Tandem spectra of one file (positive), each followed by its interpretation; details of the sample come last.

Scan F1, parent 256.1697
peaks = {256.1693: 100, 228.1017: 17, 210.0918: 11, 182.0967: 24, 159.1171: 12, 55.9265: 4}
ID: The ion is C17H22NO+. Retention time: 232 s.
Peak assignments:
159.1171: C12H15+
182.0967: C13H12N+
256.1693: precursor

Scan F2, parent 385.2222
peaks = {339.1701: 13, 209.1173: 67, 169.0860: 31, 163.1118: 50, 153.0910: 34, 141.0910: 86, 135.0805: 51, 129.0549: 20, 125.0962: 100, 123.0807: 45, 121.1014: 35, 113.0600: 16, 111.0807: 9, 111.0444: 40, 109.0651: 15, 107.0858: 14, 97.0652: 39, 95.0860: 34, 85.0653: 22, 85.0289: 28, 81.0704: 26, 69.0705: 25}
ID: C20H33O7+; most likely C20H32O7 as [M+H]+. No structure assigned. Retention time: 233 s.
Structure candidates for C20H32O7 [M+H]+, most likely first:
CCCCC(O)C=CC(=O)OC1C(C)OC2(CO)CC(C)C(=O)OC2C1C (0.11)
Botcinin E, CCCCC(O)C=CC(=O)OC1C(C)OC2(C)C(O)C(C)C(=O)OC2C1C (0.07)
other (0.82)
Peak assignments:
69.0705: C5H9+
81.0704: C6H9+
85.0289: C4H5O2+
85.0653: C5H9O+
95.0860: C7H11+
97.0652: C6H9O+
107.0858: C8H11+
109.0651: C7H9O+
111.0444: C6H7O2+
111.0807: C7H11O+
113.0600: C6H9O2+
121.1014: C9H13+
123.0807: C8H11O+
125.0962: C8H13O+
129.0549: C6H9O3+
135.0805: C9H11O+
141.0910: C8H13O2+
153.0910: C9H13O2+
163.1118: C11H15O+
169.0860: C9H13O3+
209.1173: C12H17O3+

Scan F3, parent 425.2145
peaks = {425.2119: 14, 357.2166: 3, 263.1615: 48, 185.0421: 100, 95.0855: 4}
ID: The ion is C20H34NaO8+. Retention time: 242 s.
Peak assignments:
185.0421: C6H10NaO5+
263.1615: C14H24NaO3+
425.2119: precursor

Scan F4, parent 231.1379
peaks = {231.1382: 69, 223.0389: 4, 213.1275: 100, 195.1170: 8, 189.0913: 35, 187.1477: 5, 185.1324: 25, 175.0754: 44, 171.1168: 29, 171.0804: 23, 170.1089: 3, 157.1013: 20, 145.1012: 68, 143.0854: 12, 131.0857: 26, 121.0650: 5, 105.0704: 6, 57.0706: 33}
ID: The ion is C15H19O2+. Retention time: 248 s.
Peak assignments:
57.0706: C4H9+
105.0704: C8H9+
121.0650: C8H9O+
131.0857: C10H11+
143.0854: C11H11+
145.1012: C11H13+
157.1013: C12H13+
171.0804: C12H11O+
171.1168: C13H15+
175.0754: C11H11O2+
185.1324: C14H17+
187.1477: C14H19+
189.0913: C12H13O2+
195.1170: C15H15+
213.1275: C15H17O+
231.1382: precursor

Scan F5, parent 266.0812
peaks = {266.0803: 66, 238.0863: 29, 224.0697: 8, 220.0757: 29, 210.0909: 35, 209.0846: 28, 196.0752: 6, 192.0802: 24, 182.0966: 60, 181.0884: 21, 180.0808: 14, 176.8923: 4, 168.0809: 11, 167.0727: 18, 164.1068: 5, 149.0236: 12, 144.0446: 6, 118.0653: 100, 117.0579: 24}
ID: The ion is C16H12NO3+. Retention time: 255 s.
Peak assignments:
117.0579: C8H7N+•
118.0653: C8H8N+
144.0446: C9H6NO+
149.0236: C8H5O3+
167.0727: C12H9N+•
168.0809: C12H10N+
180.0808: C13H10N+
181.0884: C13H11N+•
182.0966: C13H12N+
192.0802: C14H10N+
196.0752: C13H10NO+
209.0846: C14H11NO+•
210.0909: C14H12NO+
220.0757: C15H10NO+
238.0863: C15H12NO2+
266.0803: precursor

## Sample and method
Listed for the study as a whole: Botrytis cinerea, Bacillus subtilis
Mass spectrometer: Q Exactive HF
Method: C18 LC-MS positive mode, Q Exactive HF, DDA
Data set: Botrytis-Bacillus - Interaction
